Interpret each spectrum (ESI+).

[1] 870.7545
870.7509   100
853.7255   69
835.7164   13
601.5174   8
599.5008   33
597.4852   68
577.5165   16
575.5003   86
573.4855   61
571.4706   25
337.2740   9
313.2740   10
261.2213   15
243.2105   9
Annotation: Level 3: TG 52:5 | C55H96O6 | [M+NH4]+. It comes off at 10.0 min.
Annotated peaks: 870.7509 precursor; 853.7255 C55H97O6+ (NH3 lost); 835.7164 C55H95O5+ (H2O + NH3 lost); 601.5174 C39H69O4+; 599.5008 C39H67O4+; 597.4852 C39H65O4+; 577.5165 C37H69O4+; 575.5003 C37H67O4+; 573.4855 C37H65O4+; 571.4706 C37H63O4+; 337.2740 C21H37O3+; 313.2740 C19H37O3+; 261.2213 C18H29O+; 243.2105 C18H27+

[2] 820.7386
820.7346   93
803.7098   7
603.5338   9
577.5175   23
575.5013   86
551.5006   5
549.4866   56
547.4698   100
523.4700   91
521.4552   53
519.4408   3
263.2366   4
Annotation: Lipid: TG 48:2 (C51H94O6, [M+NH4]+). It comes off at 10.1 min.
Annotated peaks: 820.7346 precursor; 803.7098 C51H95O6+ (NH3 lost); 603.5338 C39H71O4+; 577.5175 C37H69O4+; 575.5013 C37H67O4+; 551.5006 C35H67O4+; 549.4866 C35H65O4+; 547.4698 C35H63O4+; 523.4700 C33H63O4+; 521.4552 C33H61O4+; 263.2366 C18H31O+

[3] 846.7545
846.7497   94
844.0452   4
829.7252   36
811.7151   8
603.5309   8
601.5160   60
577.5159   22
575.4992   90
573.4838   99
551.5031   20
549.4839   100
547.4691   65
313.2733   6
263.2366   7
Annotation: [M+NH4]+ of TG 50:3, C53H96O6 (rule-based lipid annotation). It comes off at 10.1 min.
Annotated peaks: 846.7497 precursor; 829.7252 C53H97O6+ (NH3 lost); 811.7151 C53H95O5+ (H2O + NH3 lost); 603.5309 C39H71O4+; 601.5160 C39H69O4+; 577.5159 C37H69O4+; 551.5031 C35H67O4+; 547.4691 C35H63O4+; 313.2733 C19H37O3+; 263.2366 C18H31O+

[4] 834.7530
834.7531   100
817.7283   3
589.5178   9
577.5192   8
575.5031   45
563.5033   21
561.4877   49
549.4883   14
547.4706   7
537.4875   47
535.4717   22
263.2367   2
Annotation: triacylglycerol; TG 49:2; C52H96O6; [M+NH4]+. It comes off at 10.2 min.
Annotated peaks: 834.7531 precursor; 817.7283 C52H97O6+ (NH3 lost); 589.5178 C38H69O4+; 577.5192 C37H69O4+; 575.5031 C37H67O4+; 563.5033 C36H67O4+; 561.4877 C36H65O4+; 549.4883 C35H65O4+; 547.4706 C35H63O4+; 537.4875 C34H65O4+; 535.4717 C34H63O4+

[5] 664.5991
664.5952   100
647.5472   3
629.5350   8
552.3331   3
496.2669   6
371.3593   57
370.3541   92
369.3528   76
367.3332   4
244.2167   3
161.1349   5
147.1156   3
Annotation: cholesteryl ester; CE 18:3; C45H74O2; [M+NH4]+. It comes off at 10.3 min.
Annotated peaks: 664.5952 precursor; 369.3528 C27H45+

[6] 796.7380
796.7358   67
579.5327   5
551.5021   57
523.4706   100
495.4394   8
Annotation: Level 3: TG 46:0 | C49H94O6 | [M+NH4]+. Only the total of carbons and double bonds is known. It comes off at 10.3 min.
Annotated peaks: 796.7358 precursor; 579.5327 C37H71O4+; 551.5021 C35H67O4+; 523.4706 C33H63O4+; 495.4394 C31H59O4+

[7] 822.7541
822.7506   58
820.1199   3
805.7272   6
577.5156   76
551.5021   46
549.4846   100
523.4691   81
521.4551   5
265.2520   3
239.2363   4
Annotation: Lipid: TG 48:1 (C51H96O6, [M+NH4]+). It comes off at 10.3 min.
Annotated peaks: 822.7506 precursor; 805.7272 C51H97O6+ (NH3 lost); 577.5156 C37H69O4+; 551.5021 C35H67O4+; 549.4846 C35H65O4+; 523.4691 C33H63O4+; 521.4551 C33H61O4+

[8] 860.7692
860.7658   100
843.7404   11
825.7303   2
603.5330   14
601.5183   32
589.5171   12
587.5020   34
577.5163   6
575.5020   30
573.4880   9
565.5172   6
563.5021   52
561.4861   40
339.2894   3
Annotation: [M+NH4]+ of TG 51:3, C54H98O6 (rule-based lipid annotation). Sum composition; the individual chains are not resolved. It comes off at 10.3 min.
Annotated peaks: 860.7658 precursor; 843.7404 C54H99O6+ (NH3 lost); 825.7303 C54H97O5+ (H2O + NH3 lost); 603.5330 C39H71O4+; 601.5183 C39H69O4+; 589.5171 C38H69O4+; 587.5020 C38H67O4+; 577.5163 C37H69O4+; 575.5020 C37H67O4+; 573.4880 C37H65O4+; 565.5172 C36H69O4+; 563.5021 C36H67O4+; 561.4861 C36H65O4+; 339.2894 C21H39O3+

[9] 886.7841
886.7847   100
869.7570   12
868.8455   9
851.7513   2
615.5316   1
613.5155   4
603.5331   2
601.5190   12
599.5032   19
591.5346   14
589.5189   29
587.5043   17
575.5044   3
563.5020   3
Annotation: Lipid: TG 53:4 (C56H100O6, [M+NH4]+). It comes off at 10.3 min.
Annotated peaks: 886.7847 precursor; 869.7570 C56H101O6+ (NH3 lost); 851.7513 C56H99O5+ (H2O + NH3 lost); 615.5316 C40H71O4+; 613.5155 C40H69O4+; 603.5331 C39H71O4+; 601.5190 C39H69O4+; 599.5032 C39H67O4+; 591.5346 C38H71O4+; 589.5189 C38H69O4+; 587.5043 C38H67O4+; 575.5044 C37H67O4+; 563.5020 C36H67O4+

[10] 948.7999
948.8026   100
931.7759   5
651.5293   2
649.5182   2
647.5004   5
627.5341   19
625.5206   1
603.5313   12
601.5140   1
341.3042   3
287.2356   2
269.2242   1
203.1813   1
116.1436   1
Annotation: Level 3: TG 58:8 | C61H102O6 | [M+NH4]+. It comes off at 10.3 min.
Annotated peaks: 948.8026 precursor; 931.7759 C61H103O6+ (NH3 lost); 649.5182 C43H69O4+; 647.5004 C43H67O4+; 627.5341 C41H71O4+; 625.5206 C41H69O4+; 603.5313 C39H71O4+; 341.3042 C21H41O3+; 287.2356 C20H31O+; 116.1436 C7H18N+

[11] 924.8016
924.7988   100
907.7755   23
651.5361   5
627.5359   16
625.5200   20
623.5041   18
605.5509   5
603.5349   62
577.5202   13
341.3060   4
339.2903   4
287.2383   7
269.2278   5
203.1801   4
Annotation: triacylglycerol; TG 56:6; C59H102O6; [M+NH4]+. It comes off at 10.4 min.
Annotated peaks: 924.7988 precursor; 907.7755 C59H103O6+ (NH3 lost); 651.5361 C43H71O4+; 627.5359 C41H71O4+; 625.5200 C41H69O4+; 623.5041 C41H67O4+; 605.5509 C39H73O4+; 603.5349 C39H71O4+; 577.5202 C37H69O4+; 341.3060 C21H41O3+; 339.2903 C21H39O3+; 287.2383 C20H31O+; 269.2278 C20H29+; 203.1801 C15H23+

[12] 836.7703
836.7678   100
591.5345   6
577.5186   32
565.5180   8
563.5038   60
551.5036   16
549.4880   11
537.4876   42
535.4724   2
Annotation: Lipid: TG 49:1 (C52H98O6, [M+NH4]+). It comes off at 10.4 min.
Annotated peaks: 836.7678 precursor; 591.5345 C38H71O4+; 577.5186 C37H69O4+; 565.5180 C36H69O4+; 563.5038 C36H67O4+; 551.5036 C35H67O4+; 549.4880 C35H65O4+; 537.4876 C34H65O4+

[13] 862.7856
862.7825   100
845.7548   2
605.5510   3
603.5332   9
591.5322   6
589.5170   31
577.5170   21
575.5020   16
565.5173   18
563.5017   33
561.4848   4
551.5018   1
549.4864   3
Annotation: triacylglycerol; TG 51:2; C54H100O6; [M+NH4]+. It comes off at 10.5 min.
Annotated peaks: 862.7825 precursor; 845.7548 C54H101O6+ (NH3 lost); 605.5510 C39H73O4+; 603.5332 C39H71O4+; 591.5322 C38H71O4+; 589.5170 C38H69O4+; 577.5170 C37H69O4+; 575.5020 C37H67O4+; 565.5173 C36H69O4+; 563.5017 C36H67O4+; 561.4848 C36H65O4+; 549.4864 C35H65O4+

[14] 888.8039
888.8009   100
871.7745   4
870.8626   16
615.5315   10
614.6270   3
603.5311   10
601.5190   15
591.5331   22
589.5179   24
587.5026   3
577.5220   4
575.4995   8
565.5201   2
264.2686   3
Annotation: Lipid: TG 53:3 (C56H102O6, [M+NH4]+). It comes off at 10.5 min.
Annotated peaks: 888.8009 precursor; 871.7745 C56H103O6+ (NH3 lost); 615.5315 C40H71O4+; 614.6270 C42H80NO+; 603.5311 C39H71O4+; 601.5190 C39H69O4+; 591.5331 C38H71O4+; 589.5179 C38H69O4+; 587.5026 C38H67O4+; 577.5220 C37H69O4+; 565.5201 C36H69O4+; 264.2686 C18H34N+

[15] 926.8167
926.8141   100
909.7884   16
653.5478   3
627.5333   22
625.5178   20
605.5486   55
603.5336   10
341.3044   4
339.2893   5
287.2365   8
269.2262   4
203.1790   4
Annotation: triacylglycerol; TG 56:5; C59H104O6; [M+NH4]+. It comes off at 10.5 min.
Annotated peaks: 926.8141 precursor; 909.7884 C59H105O6+ (NH3 lost); 653.5478 C43H73O4+; 627.5333 C41H71O4+; 625.5178 C41H69O4+; 605.5486 C39H73O4+; 603.5336 C39H71O4+; 341.3044 C21H41O3+; 339.2893 C21H39O3+; 287.2365 C20H31O+; 269.2262 C20H29+; 203.1790 C15H23+

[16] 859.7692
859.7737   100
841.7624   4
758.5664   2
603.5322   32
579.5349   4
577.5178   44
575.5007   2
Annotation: C55H103O6+; most likely C55H102O6 as [M+H]+. No structure assigned. It comes off at 10.6 min.
Annotated peaks: 859.7737 precursor; 841.7624 C55H101O5+ (H2O lost); 603.5322 C39H71O4+; 579.5349 C37H71O4+; 577.5178 C37H69O4+; 575.5007 C37H67O4+

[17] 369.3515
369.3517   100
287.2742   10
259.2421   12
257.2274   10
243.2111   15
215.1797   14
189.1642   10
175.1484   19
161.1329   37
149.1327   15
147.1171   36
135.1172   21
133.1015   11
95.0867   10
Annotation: The ion is C27H45+. Class: Steroids and steroid derivatives. It comes off at 10.7 min.
Annotated peaks: 369.3517 precursor; 287.2742 C21H35+ (C6H10 lost); 259.2421 C19H31+; 257.2274 C19H29+; 243.2111 C18H27+; 215.1797 C16H23+; 189.1642 C14H21+; 175.1484 C13H19+; 161.1329 C12H17+; 149.1327 C11H17+; 147.1171 C11H15+; 135.1172 C10H15+; 133.1015 C10H13+

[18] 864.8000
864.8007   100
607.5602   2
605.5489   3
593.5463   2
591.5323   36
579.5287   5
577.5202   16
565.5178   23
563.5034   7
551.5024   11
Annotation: Level 3: TG 51:1 | C54H102O6 | [M+NH4]+. It comes off at 10.7 min.
Annotated peaks: 864.8007 precursor; 605.5489 C39H73O4+; 591.5323 C38H71O4+; 577.5202 C37H69O4+; 565.5178 C36H69O4+; 563.5034 C36H67O4+; 551.5024 C35H67O4+

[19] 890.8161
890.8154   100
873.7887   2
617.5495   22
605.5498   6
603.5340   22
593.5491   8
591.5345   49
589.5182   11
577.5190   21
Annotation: [M+NH4]+ of TG 53:2, C56H104O6 (rule-based lipid annotation). It comes off at 10.7 min.
Annotated peaks: 890.8154 precursor; 617.5495 C40H73O4+; 605.5498 C39H73O4+; 603.5340 C39H71O4+; 593.5491 C38H73O4+; 591.5345 C38H71O4+; 589.5182 C38H69O4+; 577.5190 C37H69O4+

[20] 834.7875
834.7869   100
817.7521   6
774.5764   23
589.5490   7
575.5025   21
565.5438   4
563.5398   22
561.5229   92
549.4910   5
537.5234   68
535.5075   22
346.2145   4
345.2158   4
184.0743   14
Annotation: C53H104NO5+; most likely C53H100O5 as [M+NH4]+. No structure assigned. It comes off at 10.7 min.
Annotated peaks: 834.7869 precursor; 563.5398 C37H71O3+; 561.5229 C37H69O3+; 549.4910 C35H65O4+; 537.5234 C35H69O3+; 535.5075 C35H67O3+

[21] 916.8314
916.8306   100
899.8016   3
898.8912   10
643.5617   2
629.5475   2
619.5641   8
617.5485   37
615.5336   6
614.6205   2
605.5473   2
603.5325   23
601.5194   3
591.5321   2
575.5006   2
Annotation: Level 3: TG 55:3 | C58H106O6 | [M+NH4]+. Only the total of carbons and double bonds is known. It comes off at 10.7 min.
Annotated peaks: 916.8306 precursor; 899.8016 C58H107O6+ (NH3 lost); 629.5475 C41H73O4+; 619.5641 C40H75O4+; 617.5485 C40H73O4+; 615.5336 C40H71O4+; 614.6205 C42H80NO+; 605.5473 C39H73O4+; 603.5325 C39H71O4+; 601.5194 C39H69O4+; 591.5321 C38H71O4+; 575.5006 C37H67O4+

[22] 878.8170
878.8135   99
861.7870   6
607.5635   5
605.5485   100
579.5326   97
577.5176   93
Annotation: Lipid: TG 52:1 (C55H104O6, [M+NH4]+). It comes off at 10.8 min.
Annotated peaks: 878.8135 precursor; 861.7870 C55H105O6+ (NH3 lost); 607.5635 C39H75O4+; 605.5485 C39H73O4+; 579.5326 C37H71O4+; 577.5176 C37H69O4+

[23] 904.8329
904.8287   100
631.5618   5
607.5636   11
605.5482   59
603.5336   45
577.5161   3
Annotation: [M+NH4]+ of TG 54:2, C57H106O6 (rule-based lipid annotation). It comes off at 10.8 min.
Annotated peaks: 904.8287 precursor; 607.5636 C39H75O4+; 605.5482 C39H73O4+; 603.5336 C39H71O4+; 577.5161 C37H69O4+

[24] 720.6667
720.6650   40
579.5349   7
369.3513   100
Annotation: Lipid: CE 22:3 (C49H82O2, [M+NH4]+). It comes off at 11.0 min.
Annotated peaks: 720.6650 precursor; 369.3513 C27H45+

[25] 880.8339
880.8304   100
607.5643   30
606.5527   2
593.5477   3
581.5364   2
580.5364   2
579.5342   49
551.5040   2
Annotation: [M+NH4]+ of TG 52:0, C55H106O6 (rule-based lipid annotation). It comes off at 11.0 min.
Annotated peaks: 880.8304 precursor; 607.5643 C39H75O4+; 593.5477 C38H73O4+; 579.5342 C37H71O4+; 551.5040 C35H67O4+

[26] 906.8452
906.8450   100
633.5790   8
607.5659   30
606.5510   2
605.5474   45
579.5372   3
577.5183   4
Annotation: [M+NH4]+ of TG 54:1, C57H108O6 (rule-based lipid annotation). It comes off at 11.0 min.
Annotated peaks: 906.8450 precursor; 633.5790 C41H77O4+; 607.5659 C39H75O4+; 605.5474 C39H73O4+; 579.5372 C37H71O4+; 577.5183 C37H69O4+

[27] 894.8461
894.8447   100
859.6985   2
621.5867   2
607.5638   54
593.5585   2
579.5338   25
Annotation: triacylglycerol; TG 53:0; C56H108O6; [M+NH4]+. It comes off at 11.1 min.
Annotated peaks: 894.8447 precursor; 607.5638 C39H75O4+; 579.5338 C37H71O4+

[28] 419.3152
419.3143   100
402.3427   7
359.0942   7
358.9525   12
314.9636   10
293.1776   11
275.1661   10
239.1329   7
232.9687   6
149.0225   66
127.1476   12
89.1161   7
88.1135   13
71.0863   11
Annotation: C26H43O4+; most likely C26H42O4 as [M+H]+. No structure assigned. It comes off at 13.0 min.
Annotated peaks: 419.3143 precursor; 149.0225 C8H5O3+; 127.1476 C9H19+; 71.0863 C5H11+
Chance of each structure for C26H42O4 [M+H]+: Diisononyl phthalate, CC(C)CCCCCCOC(=O)c1ccccc1C(=O)OCCCCCCC(C)C (0.30); Bis(3,5,5-trimethylhexyl) phthalate, CC(CCOC(=O)c1ccccc1C(=O)OCCC(C)CC(C)(C)C)CC(C)(C)C (0.09); Dinonyl phthalate, CCCCCCCCCOC(=O)c1ccccc1C(=O)OCCCCCCCCC (0.04); bis(4,6-dimethylheptyl) benzene-1,2-dicarboxylate, CC(C)CC(C)CCCOC(=O)c1ccccc1C(=O)OCCCC(C)CC(C)C (0.03); none of these (0.54)

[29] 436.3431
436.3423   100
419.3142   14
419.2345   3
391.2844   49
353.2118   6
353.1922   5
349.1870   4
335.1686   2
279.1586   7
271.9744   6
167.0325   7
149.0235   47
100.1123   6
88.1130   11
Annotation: The ion is C26H46NO4+. It comes off at 13.9 min.
Annotated peaks: 436.3423 precursor; 419.3142 C26H43O4+ (NH3 lost); 391.2844 C24H39O4+ (C2H7N lost); 279.1586 C16H23O4+; 149.0235 C8H5O3+

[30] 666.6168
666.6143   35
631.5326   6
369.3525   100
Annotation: Lipid: CE 18:2 (C45H76O2, [M+NH4]+). It comes off at 14.0 min.
Annotated peaks: 666.6143 precursor; 369.3525 C27H45+

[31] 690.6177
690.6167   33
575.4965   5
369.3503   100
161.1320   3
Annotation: Lipid: CE 20:4 (C47H76O2, [M+NH4]+). It comes off at 16.7 min.
Annotated peaks: 690.6167 precursor; 369.3503 C27H45+

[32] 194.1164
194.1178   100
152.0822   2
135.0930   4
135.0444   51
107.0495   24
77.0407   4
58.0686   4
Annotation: The ion is C11H16NO2+. It comes off at 17.8 min.
Annotated peaks: 194.1178 precursor; 135.0444 C8H7O2+ (C3H9N lost); 107.0495 C7H7O+ (C4H9NO lost)

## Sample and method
Organism: Homo sapiens
This injection: material: plasma; clinical group: scleroderma, high risk, borderline pulmonary pressures; method: reversed-phase LC-MS, positive mode, QTOF; treatment: rest
Data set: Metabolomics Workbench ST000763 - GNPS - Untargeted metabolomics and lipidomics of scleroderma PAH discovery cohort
